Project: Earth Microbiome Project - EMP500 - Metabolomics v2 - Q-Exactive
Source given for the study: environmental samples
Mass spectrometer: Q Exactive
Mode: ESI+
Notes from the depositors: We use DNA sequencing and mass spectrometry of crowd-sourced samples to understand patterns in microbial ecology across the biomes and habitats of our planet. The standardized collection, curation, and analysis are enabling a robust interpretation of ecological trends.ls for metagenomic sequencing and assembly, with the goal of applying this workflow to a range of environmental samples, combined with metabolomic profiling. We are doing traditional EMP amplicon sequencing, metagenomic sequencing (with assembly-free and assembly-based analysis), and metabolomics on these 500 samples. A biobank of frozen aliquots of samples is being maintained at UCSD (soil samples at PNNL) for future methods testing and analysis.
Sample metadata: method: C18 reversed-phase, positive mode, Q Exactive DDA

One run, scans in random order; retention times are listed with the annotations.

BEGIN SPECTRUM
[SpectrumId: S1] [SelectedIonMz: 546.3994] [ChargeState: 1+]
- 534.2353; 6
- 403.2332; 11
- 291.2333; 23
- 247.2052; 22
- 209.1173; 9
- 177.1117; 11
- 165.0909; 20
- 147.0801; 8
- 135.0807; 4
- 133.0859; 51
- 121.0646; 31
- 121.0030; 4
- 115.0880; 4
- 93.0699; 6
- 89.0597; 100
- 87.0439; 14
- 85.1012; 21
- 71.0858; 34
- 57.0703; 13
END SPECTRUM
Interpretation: Ion C29H56NO8+, likely [M+NH4]+ of C29H52O8; structure open. Class: Phenol ethers. Confidence 0.98. RT = 6.9 min.
Ranked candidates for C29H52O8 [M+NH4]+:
- 49% CCCCCCCCCc1ccc(OCCOCCOCCOCCOCCOCCOCCO)cc1
- 6% CCCCCCC(C)(C)c1ccc(OCCOCCOCCOCCOCCOCCOCCO)cc1
- 5% CCC(C)CCC(CC)c1ccc(OCCOCCOCCOCCOCCOCCOCCO)cc1
- 3% CC(C)CCCCCCc1ccc(OCCOCCOCCOCCOCCOCCOCCO)cc1
- 37% other
Peak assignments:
- 57.0703 C4H9+
- 71.0858 C5H11+
- 85.1012 C6H13+
- 87.0439 C4H7O2+
- 93.0699 C7H9+
- 121.0646 C8H9O+
- 147.0801 C10H11O+
- 165.0909 C10H13O2+
- 209.1173 C12H17O3+
- 247.2052 C17H27O+
- 403.2332 C20H35O8+

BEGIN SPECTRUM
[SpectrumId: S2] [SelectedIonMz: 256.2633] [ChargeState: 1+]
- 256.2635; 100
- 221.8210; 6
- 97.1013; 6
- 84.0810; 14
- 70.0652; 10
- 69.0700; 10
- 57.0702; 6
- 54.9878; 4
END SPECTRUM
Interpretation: Ion C16H34NO+, likely [M+H]+ of C16H33NO; structure open. Confidence 0.88. RT = 8.6 min.
Peak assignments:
- 57.0702 C4H9+
- 69.0700 C5H9+
- 70.0652 C4H8N+
- 84.0810 C5H10N+
- 97.1013 C7H13+
- 256.2635 C16H34NO+ precursor

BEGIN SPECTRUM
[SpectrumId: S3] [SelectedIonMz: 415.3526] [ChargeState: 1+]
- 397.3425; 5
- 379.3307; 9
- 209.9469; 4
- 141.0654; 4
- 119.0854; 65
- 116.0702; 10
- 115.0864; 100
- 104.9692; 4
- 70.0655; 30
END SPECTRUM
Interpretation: Ion C23H47N2O4+, likely [M+H]+ of C23H46N2O4; structure open. Confidence 0.99. RT = 6.1 min.
Ranked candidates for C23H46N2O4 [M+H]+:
- 19% 3-hydroxyoctadecanoyl ornithine, CCCCCCCCCCCCCCCC(O)CC(=O)NC(CCCN)C(=O)O
- 81% other
Peak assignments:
- 70.0655 C4H8N+
- 115.0864 C5H11N2O+
- 116.0702 C5H10NO2+
- 119.0854 C9H11+
- 141.0654 C6H9N2O2+
- 379.3307 C23H43N2O2+
- 397.3425 C23H45N2O3+

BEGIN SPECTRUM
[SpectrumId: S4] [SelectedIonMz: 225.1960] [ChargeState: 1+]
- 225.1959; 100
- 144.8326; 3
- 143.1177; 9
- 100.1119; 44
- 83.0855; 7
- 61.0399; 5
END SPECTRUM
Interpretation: Dicyclohexylurea, O=C(NC1CCCCC1)NC1CCCCC1; C13H24N2O, [M+H]+. No standard was run. Confidence 0.97. RT = 4.8 min.
Ranked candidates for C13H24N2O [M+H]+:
- 97% Dicyclohexylurea, O=C(NC1CCCCC1)NC1CCCCC1
- 3% other
Peak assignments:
- 83.0855 C6H11+
- 100.1119 C6H14N+
- 143.1177 C7H15N2O+
- 225.1959 C13H25N2O+ precursor

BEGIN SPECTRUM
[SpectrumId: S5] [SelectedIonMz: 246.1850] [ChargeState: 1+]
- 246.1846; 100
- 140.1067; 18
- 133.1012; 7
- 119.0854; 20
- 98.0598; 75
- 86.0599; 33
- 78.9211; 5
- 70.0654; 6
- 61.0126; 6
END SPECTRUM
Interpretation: Ion formula C16H24NO+; adduct and structure open. Confidence 0.99. RT = 5.5 min.
Peak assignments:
- 70.0654 C4H8N+
- 86.0599 C4H8NO+
- 98.0598 C5H8NO+
- 119.0854 C9H11+
- 133.1012 C10H13+
- 140.1067 C8H14NO+
- 246.1846 C16H24NO+ precursor

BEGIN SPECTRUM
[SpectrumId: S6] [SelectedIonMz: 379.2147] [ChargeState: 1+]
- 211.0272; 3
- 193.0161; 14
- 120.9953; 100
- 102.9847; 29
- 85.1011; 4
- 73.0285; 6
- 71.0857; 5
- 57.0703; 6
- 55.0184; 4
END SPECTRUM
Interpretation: Ion C18H35O6S+, likely [M+H]+ of C18H34O6S; structure open. Confidence 0.91. RT = 7.1 min.
Ranked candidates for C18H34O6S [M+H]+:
- 22% CCCCCCCCCCCCOC(=O)CCS(=O)(=O)CCC(=O)O (in silico)
- 78% other
Peak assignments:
- 55.0184 C3H3O+
- 57.0703 C4H9+
- 71.0857 C5H11+
- 73.0285 C3H5O2+
- 102.9847 C3H3O2S+
- 120.9953 C3H5O3S+
- 193.0161 C6H9O5S+

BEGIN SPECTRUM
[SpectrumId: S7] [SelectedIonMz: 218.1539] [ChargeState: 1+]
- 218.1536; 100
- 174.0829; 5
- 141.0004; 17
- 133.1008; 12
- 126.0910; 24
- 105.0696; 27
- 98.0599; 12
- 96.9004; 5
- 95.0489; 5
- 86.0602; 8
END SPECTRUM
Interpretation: Ion C14H20NO+, likely [M+H]+ of C14H19NO; structure open. Confidence 0.96. RT = 4.8 min.
Ranked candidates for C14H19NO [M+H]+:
- 35% 1-[3-(4-methylphenyl)propyl]pyrrolidin-2-one, Cc1ccc(CCCN2CCCC2=O)cc1
- 3% Cc1cccc(CCCN2CCCC2=O)c1 (in silico)
- 62% other
Peak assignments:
- 86.0602 C4H8NO+
- 95.0489 C6H7O+
- 98.0599 C5H8NO+
- 105.0696 C8H9+
- 126.0910 C7H12NO+
- 133.1008 C10H13+
- 218.1536 C14H20NO+ precursor

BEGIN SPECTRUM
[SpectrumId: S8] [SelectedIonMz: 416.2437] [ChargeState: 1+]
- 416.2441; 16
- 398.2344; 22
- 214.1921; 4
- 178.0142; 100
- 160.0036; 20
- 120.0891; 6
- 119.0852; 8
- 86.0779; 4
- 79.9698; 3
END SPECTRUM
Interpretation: Ion C19H39NNaO5S+, likely [M+Na]+ of C19H39NO5S; structure open. Confidence 0.97. RT = 6.2 min.
Peak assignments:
- 119.0852 C9H11+
- 398.2344 C19H37NNaO4S+
- 416.2441 C19H39NNaO5S+ precursor

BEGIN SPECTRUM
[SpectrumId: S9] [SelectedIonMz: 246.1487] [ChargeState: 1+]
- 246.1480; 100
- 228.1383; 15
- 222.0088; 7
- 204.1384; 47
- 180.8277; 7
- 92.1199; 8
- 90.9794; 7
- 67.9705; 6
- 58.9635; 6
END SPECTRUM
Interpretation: Ion formula C15H20NO2+; adduct and structure open. Confidence 0.96. RT = 3.9 min.
Ranked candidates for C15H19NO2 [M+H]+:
- 22% 1-acetyl-8-methoxy-2,2,4-trimethyl-1,2-dihydroquinoline, COc1cccc2c1N(C(C)=O)C(C)(C)C=C2C
- 16% 1-(6-methoxy-2,2,4-trimethylquinolin-1-yl)ethanone, COc1ccc2c(c1)C(C)=CC(C)(C)N2C(C)=O
- 5% 1-[4-(4-methylbenzoyl)piperidin-1-yl]ethanone, CC(=O)N1CCC(C(=O)c2ccc(C)cc2)CC1
- 57% other
Peak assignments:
- 204.1384 C13H18NO+
- 228.1383 C15H18NO+
- 246.1480 C15H20NO2+ precursor

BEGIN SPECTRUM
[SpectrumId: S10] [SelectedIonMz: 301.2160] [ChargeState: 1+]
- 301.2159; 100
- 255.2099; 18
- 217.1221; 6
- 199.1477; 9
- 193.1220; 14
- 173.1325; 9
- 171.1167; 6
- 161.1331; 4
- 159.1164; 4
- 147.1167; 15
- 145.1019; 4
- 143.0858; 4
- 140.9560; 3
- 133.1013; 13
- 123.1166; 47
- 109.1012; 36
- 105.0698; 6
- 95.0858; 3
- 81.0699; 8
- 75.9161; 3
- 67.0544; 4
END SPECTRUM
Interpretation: Ion formula C20H29O2+; adduct and structure open. Confidence 1.00. RT = 6.3 min.
Ranked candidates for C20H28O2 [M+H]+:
- 8% Grandiflorenic acid, C=C1CC23CCC4C(C)(C(=O)O)CCCC4(C)C2=CCC1C3
- 8% C=C(C)C1=CC2=CCC3C(C)(C(=O)O)CCCC3(C)C2CC1
- 7% C=CC1=C2C=CC3C(C)(C(=O)O)CCCC3(C)C2CCC1C
- 3% C=C1CC2C1CC=C1C2CCC2C(C)(C(=O)O)CCCC12C
- 74% other
Peak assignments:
- 67.0544 C5H7+
- 81.0699 C6H9+
- 95.0858 C7H11+
- 105.0698 C8H9+
- 109.1012 C8H13+
- 123.1166 C9H15+
- 133.1013 C10H13+
- 143.0858 C11H11+
- 145.1019 C11H13+
- 147.1167 C11H15+
- 159.1164 C12H15+
- 161.1331 C12H17+
- 171.1167 C13H15+
- 173.1325 C13H17+
- 193.1220 C12H17O2+
- 199.1477 C15H19+
- 217.1221 C14H17O2+
- 255.2099 C19H27+
- 301.2159 C20H29O2+ precursor

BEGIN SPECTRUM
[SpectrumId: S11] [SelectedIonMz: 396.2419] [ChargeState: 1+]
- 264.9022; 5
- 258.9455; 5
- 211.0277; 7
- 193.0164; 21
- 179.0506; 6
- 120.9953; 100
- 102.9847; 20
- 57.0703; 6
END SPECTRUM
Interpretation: Ion C18H38NO6S+, likely [M+NH4]+ of C18H34O6S; structure open. Class: Carboxylic acids and derivatives. Confidence 0.95. RT = 7.1 min.
Ranked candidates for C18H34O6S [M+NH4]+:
- 17% CCCCCCCCCCCCOC(=O)CCS(=O)(=O)CCC(=O)O (in silico)
- 83% other
Peak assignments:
- 57.0703 C4H9+
- 102.9847 C3H3O2S+
- 120.9953 C3H5O3S+
- 193.0164 C6H9O5S+
- 211.0277 C6H11O6S+

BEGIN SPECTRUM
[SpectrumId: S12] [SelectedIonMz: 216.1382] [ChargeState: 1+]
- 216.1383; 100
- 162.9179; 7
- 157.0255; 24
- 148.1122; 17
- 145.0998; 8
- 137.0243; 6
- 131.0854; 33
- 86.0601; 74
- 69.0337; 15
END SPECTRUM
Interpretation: Ion formula C14H18NO+; adduct and structure open. Confidence 0.99. RT = 4.8 min.
Peak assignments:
- 69.0337 C4H5O+
- 86.0601 C4H8NO+
- 131.0854 C10H11+
- 148.1122 C10H14N+
- 216.1383 C14H18NO+ precursor

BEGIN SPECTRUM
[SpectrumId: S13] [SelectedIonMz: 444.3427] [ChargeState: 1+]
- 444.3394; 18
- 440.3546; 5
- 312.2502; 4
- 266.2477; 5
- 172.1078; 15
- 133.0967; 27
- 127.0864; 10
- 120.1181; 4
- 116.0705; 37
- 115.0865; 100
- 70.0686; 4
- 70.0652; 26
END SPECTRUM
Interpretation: Ion C23H46N3O5+, likely [M+H]+ of C23H45N3O5; structure open. Class: Carboxylic acids and derivatives. Confidence 0.97. RT = 5.4 min.
Ranked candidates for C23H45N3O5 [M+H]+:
- 21% CCCCCCCCCCCCCC(O)CC(=O)NCC(=O)NC(CCCN)C(=O)O (in silico)
- 79% other
Peak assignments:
- 70.0652 C4H8N+
- 115.0865 C5H11N2O+
- 116.0705 C5H10NO2+
- 127.0864 C6H11N2O+
- 133.0967 C5H13N2O2+
- 172.1078 C7H14N3O2+
- 266.2477 C17H32NO+
- 444.3394 C23H46N3O5+ precursor

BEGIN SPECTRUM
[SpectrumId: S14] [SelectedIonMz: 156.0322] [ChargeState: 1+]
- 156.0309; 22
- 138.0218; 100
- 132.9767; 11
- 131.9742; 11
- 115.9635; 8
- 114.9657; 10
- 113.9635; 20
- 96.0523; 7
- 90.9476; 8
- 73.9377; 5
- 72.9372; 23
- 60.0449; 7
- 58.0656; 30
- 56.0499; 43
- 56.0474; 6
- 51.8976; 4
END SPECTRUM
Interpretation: Ion C3H10NO4S+, likely [M+H]+ of C3H9NO4S; structure open. Confidence 0.92. RT = 6.2 min.
Ranked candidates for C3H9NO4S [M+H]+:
- 13% Cysteinolic acid, NC(CO)CS(=O)(=O)O
- 5% CNC(O)CS(=O)(=O)O (in silico)
- 4% 2-[hydroxy(methyl)amino]ethanesulfonic acid, CN(O)CCS(=O)(=O)O
- 3% 3-amino-2-hydroxypropane-1-sulfonic acid, NCC(O)CS(=O)(=O)O
- 75% other
Peak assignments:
- 56.0499 C3H6N+
- 58.0656 C3H8N+
- 60.0449 C2H6NO+
- 138.0218 C3H8NO3S+
- 156.0309 C3H10NO4S+ precursor
